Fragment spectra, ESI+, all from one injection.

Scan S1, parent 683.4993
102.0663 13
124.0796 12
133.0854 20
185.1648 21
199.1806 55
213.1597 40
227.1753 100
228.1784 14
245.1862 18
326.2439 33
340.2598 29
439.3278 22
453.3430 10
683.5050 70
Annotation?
Ion C35H67N6O7+, likely [M+H]+ of C35H66N6O7; structure open. Observed at 8.4 min.
Assigned peaks: m/z 102.0663 C3H8N3O+ | m/z 185.1648 C10H21N2O+ | m/z 199.1806 C11H23N2O+ | m/z 213.1597 C11H21N2O2+ | m/z 227.1753 C12H23N2O2+ | m/z 439.3278 C23H43N4O4+ | m/z 453.3430 C24H45N4O4+ | m/z 683.5050 C35H67N6O7+ precursor

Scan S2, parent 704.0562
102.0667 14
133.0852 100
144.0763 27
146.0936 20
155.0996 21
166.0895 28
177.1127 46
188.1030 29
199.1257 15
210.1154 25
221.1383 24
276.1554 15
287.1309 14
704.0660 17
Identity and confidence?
C21H24FN3O21P+ fits the precursor and fragments; [M+H]+ of C21H23FN3O21P. Structure not assigned. Observed at 7.0 min.
Assigned peaks: m/z 102.0667 C3H8N3O+ | m/z 133.0852 C6H13O3+ | m/z 144.0763 C5H10N3O2+ | m/z 188.1030 C7H14N3O3+ | m/z 704.0660 C21H24FN3O21P+ precursor

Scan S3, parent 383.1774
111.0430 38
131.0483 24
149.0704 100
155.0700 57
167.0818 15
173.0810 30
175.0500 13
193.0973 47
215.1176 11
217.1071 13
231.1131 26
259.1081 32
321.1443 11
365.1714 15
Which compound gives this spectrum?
Ion C18H27N2O7+, likely [M+H]+ of C18H26N2O7; structure open. Likely class: Benzene and substituted derivatives. Observed at 5.1 min.
Assigned peaks: m/z 111.0430 C6H7O2+ | m/z 131.0483 C9H7O+ | m/z 149.0704 C8H9N2O+ | m/z 155.0700 C8H11O3+ | m/z 167.0818 C8H11N2O2+ | m/z 173.0810 C8H13O4+ | m/z 175.0500 C9H7N2O2+ | m/z 193.0973 C10H13N2O2+ | m/z 215.1176 C13H15N2O+ | m/z 217.1071 C10H17O5+ | m/z 231.1131 C13H15N2O2+ | m/z 321.1443 C16H21N2O5+ | m/z 365.1714 C18H25N2O6+

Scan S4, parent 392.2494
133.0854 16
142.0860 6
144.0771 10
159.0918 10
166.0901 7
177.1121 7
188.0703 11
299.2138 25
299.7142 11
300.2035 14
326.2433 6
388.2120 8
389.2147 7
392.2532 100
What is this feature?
Not annotated. Observed at 5.5 min.

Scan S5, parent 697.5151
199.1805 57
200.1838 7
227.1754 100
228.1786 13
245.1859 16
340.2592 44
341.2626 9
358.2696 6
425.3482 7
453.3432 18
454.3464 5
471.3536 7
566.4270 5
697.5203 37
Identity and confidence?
Ion C36H69N6O7+, likely [M+H]+ of C36H68N6O7; structure open. Likely class: Carboxylic acids and derivatives. Observed at 8.6 min.
Candidates for C36H68N6O7 [M+H]+, with the chance of each: CC(C)CC(N)C(=O)NC(CC(C)C)C(=O)NC(CC(C)C)C(=O)NC(CC(C)C)C(=O)NC(CC(C)C)C(=O)NC(CC(C)C)C(=O)O 33% | something else 67%
Assigned peaks: m/z 199.1805 C11H23N2O+ | m/z 227.1754 C12H23N2O2+ | m/z 425.3482 C23H45N4O3+ | m/z 453.3432 C24H45N4O4+ | m/z 471.3536 C24H47N4O5+ | m/z 697.5203 C36H69N6O7+ precursor

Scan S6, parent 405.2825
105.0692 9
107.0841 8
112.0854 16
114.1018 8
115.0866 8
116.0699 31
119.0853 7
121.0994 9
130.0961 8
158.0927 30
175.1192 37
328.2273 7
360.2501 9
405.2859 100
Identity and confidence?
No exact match. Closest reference: FA 22:4 amide of arginine ([M+H]+ 489.3799), shifted by -84.0939 (-C6H12). Formula C22H36N4O3, [M+H]+. The link is tentative. Observed at 8.1 min.
Assigned peaks: m/z 105.0692 C8H9+ | m/z 107.0841 C8H11+ | m/z 112.0854 C5H10N3+ | m/z 114.1018 C5H12N3+ | m/z 115.0866 C5H11N2O+ | m/z 116.0699 C5H10NO2+ | m/z 119.0853 C9H11+ | m/z 121.0994 C9H13+ | m/z 130.0961 C5H12N3O+ | m/z 405.2859 C22H37N4O3+ precursor

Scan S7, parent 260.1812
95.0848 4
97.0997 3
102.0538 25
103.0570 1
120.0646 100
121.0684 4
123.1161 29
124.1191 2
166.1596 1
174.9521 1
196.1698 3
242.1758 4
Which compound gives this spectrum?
Composition C13H26NO4+; not identified further. Likely class: Carboxylic acids and derivatives. Observed at 7.1 min.
Assigned peaks: m/z 95.0848 C7H11+ | m/z 102.0538 C4H8NO2+ | m/z 120.0646 C4H10NO3+ | m/z 123.1161 C9H15+ | m/z 242.1758 C13H24NO3+

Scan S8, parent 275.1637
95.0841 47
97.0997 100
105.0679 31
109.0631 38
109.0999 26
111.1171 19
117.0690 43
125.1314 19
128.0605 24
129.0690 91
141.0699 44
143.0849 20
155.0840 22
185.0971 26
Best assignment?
Tentative composition C17H23O3+. Observed at 8.2 min.
Assigned peaks: m/z 95.0841 C7H11+ | m/z 97.0997 C7H13+ | m/z 105.0679 C8H9+ | m/z 109.0631 C7H9O+ | m/z 109.0999 C8H13+ | m/z 111.1171 C8H15+ | m/z 117.0690 C9H9+ | m/z 125.1314 C9H17+ | m/z 129.0690 C10H9+ | m/z 141.0699 C11H9+ | m/z 143.0849 C11H11+ | m/z 155.0840 C12H11+ | m/z 185.0971 C13H13O+

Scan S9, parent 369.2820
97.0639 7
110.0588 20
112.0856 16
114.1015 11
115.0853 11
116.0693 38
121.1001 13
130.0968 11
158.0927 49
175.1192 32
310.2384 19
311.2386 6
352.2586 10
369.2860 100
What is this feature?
Level 3: related to FA 14:1 amide of arginine, with -CH2 (-14.0157 Da). Formula C19H36N4O3, [M+H]+. Suggests one CH2 fewer (demethylated form or lower homolog). The formula is firmer than the structure. Observed at 7.9 min.
Assigned peaks: m/z 112.0856 C5H10N3+ | m/z 114.1015 C5H12N3+ | m/z 115.0853 C5H11N2O+ | m/z 116.0693 C5H10NO2+ | m/z 121.1001 C9H13+ | m/z 130.0968 C5H12N3O+ | m/z 310.2384 C18H32NO3+ | m/z 311.2386 C16H31N4O2+ | m/z 352.2586 C19H34N3O3+ | m/z 369.2860 C19H37N4O3+ precursor

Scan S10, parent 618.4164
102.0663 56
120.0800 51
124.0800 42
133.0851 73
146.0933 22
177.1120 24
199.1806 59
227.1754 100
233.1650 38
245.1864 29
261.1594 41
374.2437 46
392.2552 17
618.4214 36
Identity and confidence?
Ion C33H56N5O6+, likely [M+H]+ of C33H55N5O6; structure open. Observed at 8.2 min.
Assigned peaks: m/z 102.0663 C3H8N3O+ | m/z 120.0800 C8H10N+ | m/z 199.1806 C11H23N2O+ | m/z 233.1650 C14H21N2O+ | m/z 374.2437 C21H32N3O3+ | m/z 392.2552 C21H34N3O4+ | m/z 618.4214 C33H56N5O6+ precursor

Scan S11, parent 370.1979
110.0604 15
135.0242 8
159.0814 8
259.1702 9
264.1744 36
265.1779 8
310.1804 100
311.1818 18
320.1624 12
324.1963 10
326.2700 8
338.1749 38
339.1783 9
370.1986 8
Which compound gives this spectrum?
Composition C22H28NO4+; not identified further. Observed at 8.5 min.
Assigned peaks: m/z 110.0604 C6H8NO+ | m/z 159.0814 C11H11O+ | m/z 259.1702 C17H23O2+ | m/z 264.1744 C19H22N+ | m/z 310.1804 C20H24NO2+ | m/z 320.1624 C21H22NO2+ | m/z 324.1963 C21H26NO2+ | m/z 338.1749 C21H24NO3+ | m/z 370.1986 C22H28NO4+ precursor

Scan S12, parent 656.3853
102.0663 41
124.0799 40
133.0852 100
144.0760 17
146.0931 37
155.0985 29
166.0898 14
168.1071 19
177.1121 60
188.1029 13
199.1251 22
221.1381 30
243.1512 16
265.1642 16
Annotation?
No annotation. Observed at 7.5 min.

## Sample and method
Source: Photorhabdus or Xenorhabdus
Instrument: impact
Preparation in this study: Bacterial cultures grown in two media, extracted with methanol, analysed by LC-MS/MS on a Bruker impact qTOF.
Method: Bruker impact qTOF LC-MS/MS
Extract: methanol
Material: bacterial culture extract
Dataset: PhotoXeno Thai screen
Accession: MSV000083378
